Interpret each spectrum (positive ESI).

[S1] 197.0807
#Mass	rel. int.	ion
81.0698	17	C6H9+ (loss of C4H4O4)
95.0854	3
105.0698	3
109.0647	19	C7H9O+ (loss of C3H4O3)
125.0233	3
133.0647	5	C9H9O+ (loss of CH2O2 + H2O)
137.0596	52	C8H9O2+ (loss of C2H4O2)
139.0391	3
142.0498	4
151.0751	6	C9H11O2+ (loss of CH2O2)
153.0908	8
179.0702	3	C10H11O3+ (loss of H2O)
181.0856	4
197.0806	100	C10H13O4+ precursor
What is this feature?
Level 3: related to the [M+H]+ ion of Terrein, CCCC1CC(=O)C(=O)C1=O, with +C2H2O (+42.0106 Da). Formula C10H12O4, [M+H]+. The scaffold is a hypothesis. It comes off at 65 s.

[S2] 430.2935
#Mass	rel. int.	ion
58.0655	6
86.0971	5
163.1479	5	C12H19+
170.1173	43	C9H16NO2+
182.1180	40	C10H16NO2+
196.1334	8	C11H18NO2+
214.1069	97	C10H16NO4+
215.1114	8
225.1647	7
358.2368	9	C22H32NO3+ (loss of C4H8O)
394.2737	12	C26H36NO2+ (loss of 2 H2O)
412.2835	100	C26H38NO3+ (loss of H2O)
413.2915	12
430.2956	30	C26H40NO4+ precursor
Identity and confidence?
[M+H]+ of C26H39NO4; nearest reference CCC(C)c1c(O)c(C(=O)C2C3C(C)CC(C)CC3C=CC2C2(C)OC2C)c(O)n1C, or a close isomer. It comes off at 14 s.

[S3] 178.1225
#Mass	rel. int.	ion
58.0653	13	C3H8N+ (loss of C8H8O)
73.0283	3
88.0214	2
91.0540	5	C7H7+ (loss of C4H9NO)
115.0465	1
119.0490	26	C8H7O+ (loss of C3H9N)
120.0523	2
133.0645	2	C9H9O+ (loss of C2H7N)
136.0749	2	C8H10NO+ (loss of C3H6)
137.9866	3
155.9750	1
155.9972	3
161.0596	2
178.1223	100	C11H16NO+ precursor
Which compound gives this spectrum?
The ion is C11H16NO+. It comes off at 102 s.
Chance of each structure for C11H16NO [M]+: (3-formylphenyl)methyl-trimethylazanium, C[N+](C)(C)Cc1cccc(C=O)c1 9%; (2-formylphenyl)methyl-trimethylazanium, C[N+](C)(C)Cc1ccccc1C=O 9%; trimethyl(phenacyl)azanium, C[N+](C)(C)CC(=O)c1ccccc1 9%; (4-formylphenyl)methyl-trimethylazanium, C[N+](C)(C)Cc1ccc(C=O)cc1 4%; none of these 69%

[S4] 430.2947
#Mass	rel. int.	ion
73.9991	5
90.9765	5
161.1325	6	C12H17+
170.1175	37	C9H16NO2+
182.1171	29	C10H16NO2+
196.0973	5	C10H14NO3+
214.1070	100	C10H16NO4+
215.1102	4
340.2266	7	C22H30NO2+ (loss of C4H10O2)
358.2352	21
394.2747	16	C26H36NO2+ (loss of 2 H2O)
412.2842	89	C26H38NO3+ (loss of H2O)
413.2885	9
430.2971	19	C26H40NO4+ precursor
What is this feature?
Level 3: C26H39NO4 | [M+H]+ | CCC(C)c1c(O)c(C(=O)C2C3C(C)CC(C)CC3C=CC2C2(C)OC2C)c(O)n1C or isomer. It comes off at 42 s.

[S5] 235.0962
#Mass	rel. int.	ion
82.0262	7
161.0958	14	C11H13O+ (loss of C2H2O3)
170.9580	14
174.0673	7
175.0751	26	C11H11O2+ (loss of C2H4O2)
179.1064	10	C11H15O2+ (loss of C2O2)
185.0594	14	C12H9O2+ (loss of CH6O2)
189.0907	33	C12H13O2+ (loss of CH2O2)
191.0700	21	C11H11O3+ (loss of C2H4O)
208.0141	13
217.0854	100	C13H13O3+ (loss of H2O)
217.9594	7
218.0894	7
235.0961	74	C13H15O4+ precursor
Identity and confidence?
The ion is C13H15O4+. It comes off at 80 s.

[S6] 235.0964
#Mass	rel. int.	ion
57.0699	32	C4H9+ (loss of C9H6O4)
161.0961	10	C11H13O+ (loss of C2H2O3)
175.0753	30	C11H11O2+ (loss of C2H4O2)
179.1061	53	C11H15O2+ (loss of C2O2)
185.0595	7	C12H9O2+ (loss of CH6O2)
189.0544	7	C11H9O3+ (loss of C2H6O)
189.0909	38	C12H13O2+ (loss of CH2O2)
191.0698	36	C11H11O3+ (loss of C2H4O)
193.0495	29	C10H9O4+ (loss of C3H6)
207.0646	46	C11H11O4+ (loss of C2H4)
217.0509	40
217.0855	91	C13H13O3+ (loss of H2O)
217.1208	7
235.0957	100	C13H15O4+ precursor
Which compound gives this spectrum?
The ion is C13H15O4+. It comes off at 10 s.

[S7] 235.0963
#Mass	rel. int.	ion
57.0701	7	C4H9+ (loss of C9H6O4)
82.0263	11
161.0957	17	C11H13O+ (loss of C2H2O3)
170.9576	16
174.0677	9
175.0749	32	C11H11O2+ (loss of C2H4O2)
179.1065	14	C11H15O2+ (loss of C2O2)
185.0592	12	C12H9O2+ (loss of CH6O2)
189.0908	36	C12H13O2+ (loss of CH2O2)
191.0699	20	C11H11O3+ (loss of C2H4O)
217.0856	100	C13H13O3+ (loss of H2O)
217.9595	11
218.0885	7
235.0959	69	C13H15O4+ precursor
Which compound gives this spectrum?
The ion is C13H15O4+. It comes off at 111 s.

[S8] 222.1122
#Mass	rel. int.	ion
58.0653	23	C3H8N+ (loss of C9H8O3)
91.0540	5	C7H7+ (loss of C5H9NO3)
111.9680	4
119.0490	29	C8H7O+ (loss of C4H9NO2)
135.0438	5	C8H7O2+ (loss of C4H9NO)
139.9634	4
149.0233	6	C8H5O3+ (loss of C4H11N)
157.9739	7
157.9925	34
163.0385	5	C9H7O3+ (loss of C3H9N)
178.1224	36	C11H16NO+ (loss of CO2)
181.0083	9
181.1218	6
222.1121	100	C12H16NO3+ precursor
Which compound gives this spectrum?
The ion is C12H16NO3+. It comes off at 69 s.
Chance of each structure for C12H16NO3 [M]+: C[N+](C)(C)C(C(=O)O)C(=O)c1ccccc1 (in silico) 8%; C[N+](C)(C)CC(=O)c1ccc(C(=O)O)cc1 (in silico) 7%; none of these 85%

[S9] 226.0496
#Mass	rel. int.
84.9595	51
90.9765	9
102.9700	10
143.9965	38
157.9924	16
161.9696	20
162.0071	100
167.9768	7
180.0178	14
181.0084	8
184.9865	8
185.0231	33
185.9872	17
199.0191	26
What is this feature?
Unknown. It comes off at 67 s.

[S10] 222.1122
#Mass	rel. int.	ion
58.0653	25	C3H8N+ (loss of C9H8O3)
59.0730	3
91.0540	6	C7H7+ (loss of C5H9NO3)
119.0490	30	C8H7O+ (loss of C4H9NO2)
135.0439	7	C8H7O2+ (loss of C4H9NO)
149.0232	3	C8H5O3+ (loss of C4H11N)
157.9734	4
157.9924	11
163.0382	8	C9H7O3+ (loss of C3H9N)
175.0750	4	C11H11O2+ (loss of CH5NO)
178.1224	39	C11H16NO+ (loss of CO2)
181.0084	4
200.0015	4
222.1120	100	C12H16NO3+ precursor
What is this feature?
The ion is C12H16NO3+. It comes off at 111 s.
Chance of each structure for C12H16NO3 [M]+: C[N+](C)(C)C(C(=O)O)C(=O)c1ccccc1 (in silico) 8%; C[N+](C)(C)CC(=O)c1ccc(C(=O)O)cc1 (in silico) 7%; none of these 85%

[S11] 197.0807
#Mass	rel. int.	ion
81.0698	18	C6H9+ (loss of C4H4O4)
95.0854	4	C7H11+ (loss of C3H2O4)
109.0647	21	C7H9O+ (loss of C3H4O3)
125.0230	4	C6H5O3+ (loss of C4H8O)
133.0646	6	C9H9O+ (loss of CH2O2 + H2O)
137.0596	55	C8H9O2+ (loss of C2H4O2)
139.0389	4	C7H7O3+ (loss of C3H6O)
142.0495	5
151.0750	6	C9H11O2+ (loss of CH2O2)
153.0908	11	C9H13O2+ (loss of CO2)
156.1016	4
179.0700	4	C10H11O3+ (loss of H2O)
181.0856	5
197.0806	100	C10H13O4+ precursor
What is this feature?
Ion C10H13O4+, likely [M+H]+ of C10H12O4; structure open. It comes off at 14 s.

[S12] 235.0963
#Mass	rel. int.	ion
57.0701	7	C4H9+ (loss of C9H6O4)
82.0261	10
152.9472	8
161.0956	16	C11H13O+ (loss of C2H2O3)
170.9580	15
175.0750	30	C11H11O2+ (loss of C2H4O2)
179.1057	11	C11H15O2+ (loss of C2O2)
185.0593	14	C12H9O2+ (loss of CH6O2)
189.0907	32	C12H13O2+ (loss of CH2O2)
191.0699	24	C11H11O3+ (loss of C2H4O)
208.0139	9
217.0857	100	C13H13O3+ (loss of H2O)
218.0895	7
235.0959	69	C13H15O4+ precursor
Identity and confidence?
The ion is C13H15O4+. It comes off at 100 s.

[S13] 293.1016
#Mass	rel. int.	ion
70.8879	9
74.0965	3
80.9479	3
198.9715	2
213.0913	8	C14H13O2+ (loss of CH4O4)
219.0655	3
225.0533	3
228.9132	3
229.0866	23
239.0720	3
257.0804	100	C15H13O4+ (loss of 2 H2O)
258.0847	4
275.0912	46	C15H15O5+ (loss of H2O)
293.1029	10	C15H17O6+ precursor
Annotation?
[M+H]+, C15H16O6, COc1cc(O)c2c(c1)C1=CC(O)C(O)CC1(C)OC2=O, Altenuene [level 2]. It comes off at 30 s.

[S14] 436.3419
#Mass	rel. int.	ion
71.0857	20	C5H11+
87.0443	5	C4H7O2+
89.0596	22
98.9554	5
120.0732	4
133.0860	7
149.0233	100	C8H5O3+
167.0333	9	C8H7O4+
400.7507	5
What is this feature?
Ion C26H46NO4+, likely [M+NH4]+ of C26H42O4; structure open. Likely class: Benzene and substituted derivatives. It comes off at 30 s.
Chance of each structure for C26H42O4 [M+NH4]+: Dinonyl phthalate, CCCCCCCCCOC(=O)c1ccccc1C(=O)OCCCCCCCCC 11%; Octyl decyl phthalate, CCCCCCCCCCOC(=O)c1ccccc1C(=O)OCCCCCCCC 5%; 1-O-heptyl 2-O-undecyl benzene-1,2-dicarboxylate, CCCCCCCCCCCOC(=O)c1ccccc1C(=O)OCCCCCCC 4%; bis(2-ethylheptyl) benzene-1,2-dicarboxylate, CCCCCC(CC)COC(=O)c1ccccc1C(=O)OCC(CC)CCCCC 3%; none of these 77%

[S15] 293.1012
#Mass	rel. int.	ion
200.9188	9
201.0900	4
210.9491	3
213.0898	4	C14H13O2+ (loss of CH4O4)
228.9128	22
229.0851	18	C14H13O3+ (loss of CH2O2 + H2O)
231.1004	5	C14H15O3+ (loss of CH2O3)
239.0703	4	C15H11O3+ (loss of 3 H2O)
246.9234	12
251.9307	5
257.0802	100	C15H13O4+ (loss of 2 H2O)
258.0847	10
275.0909	34	C15H15O5+ (loss of H2O)
293.1020	4	C15H17O6+ precursor
What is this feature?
Tentative: Altenuene (C15H16O6, [M+H]+), COc1cc(O)c2c(c1)C1=CC(O)C(O)CC1(C)OC2=O, or a close isomer. It comes off at 66 s.

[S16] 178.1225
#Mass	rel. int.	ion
58.0653	12	C3H8N+ (loss of C8H8O)
59.0731	1
73.0284	2
88.0217	3
91.0540	4	C7H7+ (loss of C4H9NO)
115.0464	2
119.0490	25	C8H7O+ (loss of C3H9N)
120.0525	2
124.0520	2
136.0751	1	C8H10NO+ (loss of C3H6)
137.0594	2
138.0547	3
160.0752	2
178.1224	100	C11H16NO+ precursor
Identity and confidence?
The ion is C11H16NO+. It comes off at 39 s.
Chance of each structure for C11H16NO [M]+: (3-formylphenyl)methyl-trimethylazanium, C[N+](C)(C)Cc1cccc(C=O)c1 17%; (2-formylphenyl)methyl-trimethylazanium, C[N+](C)(C)Cc1ccccc1C=O 17%; trimethyl(phenacyl)azanium, C[N+](C)(C)CC(=O)c1ccccc1 16%; (4-formylphenyl)methyl-trimethylazanium, C[N+](C)(C)Cc1ccc(C=O)cc1 4%; none of these 46%

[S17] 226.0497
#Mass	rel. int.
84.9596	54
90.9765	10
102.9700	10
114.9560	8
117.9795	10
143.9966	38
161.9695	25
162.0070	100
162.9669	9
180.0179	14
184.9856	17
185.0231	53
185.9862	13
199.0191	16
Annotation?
Not annotated. It comes off at 57 s.

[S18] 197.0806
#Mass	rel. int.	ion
81.0698	19	C6H9+ (loss of C4H4O4)
95.0853	3
105.0698	3
109.0647	21	C7H9O+ (loss of C3H4O3)
125.0232	3
133.0648	6	C9H9O+ (loss of CH2O2 + H2O)
137.0596	57	C8H9O2+ (loss of C2H4O2)
142.0497	4
151.0751	7	C9H11O2+ (loss of CH2O2)
153.0908	8
178.0862	3
179.0702	4	C10H11O3+ (loss of H2O)
181.0855	4
197.0807	100	C10H13O4+ precursor
Identity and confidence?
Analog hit: Terrein | CCCC1CC(=O)C(=O)C1=O | [M+H]+ | delta +42.0106 | +C2H2O. That gives C10H12O4 ([M+H]+). Treat the relationship as a lead only. It comes off at 75 s.

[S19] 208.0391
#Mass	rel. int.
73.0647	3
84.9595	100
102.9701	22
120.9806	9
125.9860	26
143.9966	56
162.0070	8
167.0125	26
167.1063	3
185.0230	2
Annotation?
No confident match or formula. It comes off at 27 s.

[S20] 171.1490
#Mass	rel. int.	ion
69.0698	5	C5H9+ (loss of C4H10N2O)
72.0444	27	C3H6NO+ (loss of C6H13N)
74.0236	6
83.0854	8	C6H11+ (loss of C3H8N2O)
89.0708	56	C3H9N2O+ (loss of C6H10)
100.1120	12	C6H14N+ (loss of C3H5NO)
107.0854	6	C8H11+ (loss of CH8N2O)
125.0959	5	C8H13O+ (loss of CH6N2)
130.0078	7
130.0498	8
148.0182	13
148.9768	12
153.0908	5
171.1489	100	C9H19N2O+ precursor
Which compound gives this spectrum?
Ion C9H19N2O+, likely [M+H]+ of C9H18N2O; structure open. It comes off at 37 s.

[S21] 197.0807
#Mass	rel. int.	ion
81.0697	19	C6H9+ (loss of C4H4O4)
105.0697	4
109.0646	20	C7H9O+ (loss of C3H4O3)
125.0230	3
133.0644	5	C9H9O+ (loss of CH2O2 + H2O)
137.0594	56	C8H9O2+ (loss of C2H4O2)
139.0388	3
142.0496	3
151.0751	7	C9H11O2+ (loss of CH2O2)
153.0906	9
178.0856	3
179.0697	4	C10H11O3+ (loss of H2O)
181.0854	5
197.0805	100	C10H13O4+ precursor
What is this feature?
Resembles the [M+H]+ spectrum of Terrein (CCCC1CC(=O)C(=O)C1=O, m/z 155.0703); the precursor differs by +C2H2O. Likely C10H12O4, observed as [M+H]+. The scaffold is a hypothesis. It comes off at 86 s.

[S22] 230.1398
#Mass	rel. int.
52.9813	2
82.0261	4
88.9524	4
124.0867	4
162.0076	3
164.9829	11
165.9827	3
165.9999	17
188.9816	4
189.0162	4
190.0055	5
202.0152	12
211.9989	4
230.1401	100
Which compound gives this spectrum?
Unknown. It comes off at 64 s.

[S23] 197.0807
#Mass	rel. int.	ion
81.0698	18	C6H9+ (loss of C4H4O4)
95.0854	3
105.0698	4
109.0646	20	C7H9O+ (loss of C3H4O3)
125.0234	3
133.0646	6	C9H9O+ (loss of CH2O2 + H2O)
137.0595	54	C8H9O2+ (loss of C2H4O2)
142.0496	2
151.0751	6	C9H11O2+ (loss of CH2O2)
153.0908	6
156.1014	3
179.0701	3	C10H11O3+ (loss of H2O)
181.0860	3
197.0806	100	C10H13O4+ precursor
Which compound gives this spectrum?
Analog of Terrein (CCCC1CC(=O)C(=O)C1=O); mass difference +42.0106, +C2H2O. Likely C10H12O4, observed as [M+H]+. The link is tentative. It comes off at 37 s.

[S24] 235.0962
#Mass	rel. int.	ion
57.0701	16	C4H9+ (loss of C9H6O4)
152.9470	15
161.0962	16	C11H13O+ (loss of C2H2O3)
170.9576	23
174.0676	6
175.0752	27	C11H11O2+ (loss of C2H4O2)
179.1062	26	C11H15O2+ (loss of C2O2)
185.0586	12	C12H9O2+ (loss of CH6O2)
189.0908	33	C12H13O2+ (loss of CH2O2)
191.0700	37	C11H11O3+ (loss of C2H4O)
193.9736	12
208.0130	10
217.0856	100	C13H13O3+ (loss of H2O)
235.0962	92	C13H15O4+ precursor
Best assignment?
The ion is C13H15O4+. It comes off at 40 s.

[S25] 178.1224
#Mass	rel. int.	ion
58.0653	11	C3H8N+ (loss of C8H8O)
73.0283	2
88.0216	2
91.0540	4	C7H7+ (loss of C4H9NO)
115.0466	3
119.0490	25	C8H7O+ (loss of C3H9N)
124.0522	2
136.0754	2	C8H10NO+ (loss of C3H6)
137.0597	3
137.0958	1	C9H13O+ (loss of C2H3N)
138.0544	2
160.0757	2
161.0601	3
178.1224	100	C11H16NO+ precursor
What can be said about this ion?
The ion is C11H16NO+. It comes off at 28 s.
Chance of each structure for C11H16NO [M]+: (3-formylphenyl)methyl-trimethylazanium, C[N+](C)(C)Cc1cccc(C=O)c1 17%; (2-formylphenyl)methyl-trimethylazanium, C[N+](C)(C)Cc1ccccc1C=O 17%; trimethyl(phenacyl)azanium, C[N+](C)(C)CC(=O)c1ccccc1 16%; (4-formylphenyl)methyl-trimethylazanium, C[N+](C)(C)Cc1ccc(C=O)cc1 4%; none of these 46%

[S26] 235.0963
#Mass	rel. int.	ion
57.0702	9	C4H9+ (loss of C9H6O4)
82.0263	12
161.0959	15	C11H13O+ (loss of C2H2O3)
170.9586	12
174.0664	11	C11H10O2+•
175.0751	27	C11H11O2+ (loss of C2H4O2)
179.1065	12	C11H15O2+ (loss of C2O2)
185.0593	16	C12H9O2+ (loss of CH6O2)
189.0908	33	C12H13O2+ (loss of CH2O2)
191.0700	17	C11H11O3+ (loss of C2H4O)
208.0140	10
217.0857	100	C13H13O3+ (loss of H2O)
217.9594	11
235.0961	71	C13H15O4+ precursor
Annotation?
The ion is C13H15O4+. It comes off at 90 s.

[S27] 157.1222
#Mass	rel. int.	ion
56.9650	59
58.0653	78
69.0699	100	C5H9+ (loss of C4H8O2)
81.0698	59	C6H9+ (loss of C3H8O2)
93.0698	73	C7H9+ (loss of C2H8O2)
95.0854	60	C7H11+ (loss of C2H6O2)
97.0646	71	C6H9O+ (loss of C3H8O)
97.1011	45	C7H13+ (loss of C2H4O2)
121.1011	48	C9H13+ (loss of 2 H2O)
125.0024	83
139.0752	54
139.1116	75	C9H15O+ (loss of H2O)
139.9819	70
157.1220	51	C9H17O2+ precursor
Identity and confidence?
Ion C9H17O2+, likely [M+H]+ of C9H16O2; structure open. It comes off at 85 s.

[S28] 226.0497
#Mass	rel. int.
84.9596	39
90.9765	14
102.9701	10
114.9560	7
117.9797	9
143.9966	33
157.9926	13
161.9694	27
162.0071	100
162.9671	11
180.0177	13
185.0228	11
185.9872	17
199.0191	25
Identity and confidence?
Unknown. It comes off at 88 s.

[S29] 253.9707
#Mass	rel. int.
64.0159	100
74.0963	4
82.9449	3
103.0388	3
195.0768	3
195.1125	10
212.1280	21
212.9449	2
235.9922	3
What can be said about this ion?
Unknown. It comes off at 20 s.

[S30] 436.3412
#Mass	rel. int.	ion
57.0699	6	C4H9+
71.0857	11	C5H11+
124.1170	6
149.0231	100	C8H5O3+
167.0335	12	C8H7O4+
385.0471	14
390.0541	8
395.0320	10
Identity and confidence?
Ion C26H46NO4+, likely [M+NH4]+ of C26H42O4; structure open. Likely class: Benzene and substituted derivatives. It comes off at 52 s.
Chance of each structure for C26H42O4 [M+NH4]+: Dinonyl phthalate, CCCCCCCCCOC(=O)c1ccccc1C(=O)OCCCCCCCCC 11%; Octyl decyl phthalate, CCCCCCCCCCOC(=O)c1ccccc1C(=O)OCCCCCCCC 5%; 1-O-heptyl 2-O-undecyl benzene-1,2-dicarboxylate, CCCCCCCCCCCOC(=O)c1ccccc1C(=O)OCCCCCCC 4%; bis(2-ethylheptyl) benzene-1,2-dicarboxylate, CCCCCC(CC)COC(=O)c1ccccc1C(=O)OCC(CC)CCCCC 3%; none of these 77%

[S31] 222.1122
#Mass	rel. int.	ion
58.0653	28	C3H8N+ (loss of C9H8O3)
59.0731	2
91.0541	6	C7H7+ (loss of C5H9NO3)
119.0490	26	C8H7O+ (loss of C4H9NO2)
135.0436	5	C8H7O2+ (loss of C4H9NO)
149.0231	4	C8H5O3+ (loss of C4H11N)
157.9734	5
157.9924	12
163.0387	8	C9H7O3+ (loss of C3H9N)
175.0746	3	C11H11O2+ (loss of CH5NO)
178.1223	38	C11H16NO+ (loss of CO2)
181.0096	2
199.9994	4
222.1119	100	C12H16NO3+ precursor
Which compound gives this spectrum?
The ion is C12H16NO3+. It comes off at 90 s.
Chance of each structure for C12H16NO3 [M]+: C[N+](C)(C)C(C(=O)O)C(=O)c1ccccc1 (in silico) 8%; C[N+](C)(C)CC(=O)c1ccc(C(=O)O)cc1 (in silico) 7%; none of these 85%

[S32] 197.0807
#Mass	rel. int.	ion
81.0698	17	C6H9+ (loss of C4H4O4)
105.0698	4
109.0647	20	C7H9O+ (loss of C3H4O3)
125.0234	4
133.0648	5	C9H9O+ (loss of CH2O2 + H2O)
137.0596	57	C8H9O2+ (loss of C2H4O2)
139.0389	3
142.0496	4
151.0752	6	C9H11O2+ (loss of CH2O2)
153.0909	10
179.0699	4	C10H11O3+ (loss of H2O)
180.1016	3
181.0857	5
197.0806	100	C10H13O4+ precursor
What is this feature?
Level 3: related to the [M+H]+ ion of Terrein, CCCC1CC(=O)C(=O)C1=O, with +C2H2O (+42.0106 Da). Ion C10H13O4+, neutral C10H12O4. Treat the relationship as a lead only. It comes off at 97 s.

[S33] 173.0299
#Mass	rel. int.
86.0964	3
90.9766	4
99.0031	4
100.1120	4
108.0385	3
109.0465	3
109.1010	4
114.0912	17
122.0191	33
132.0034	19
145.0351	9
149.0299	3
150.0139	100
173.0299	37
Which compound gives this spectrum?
Not annotated. It comes off at 59 s.

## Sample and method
Mass spectrometer: Q Exactive
Study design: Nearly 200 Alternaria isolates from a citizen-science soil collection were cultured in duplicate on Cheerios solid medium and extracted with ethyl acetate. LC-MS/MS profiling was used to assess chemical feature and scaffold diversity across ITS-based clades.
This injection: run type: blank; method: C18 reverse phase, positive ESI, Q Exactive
Project: Chemical and Genetic Fungal Diversity
Keywords: LCMS, ALTERNARIA
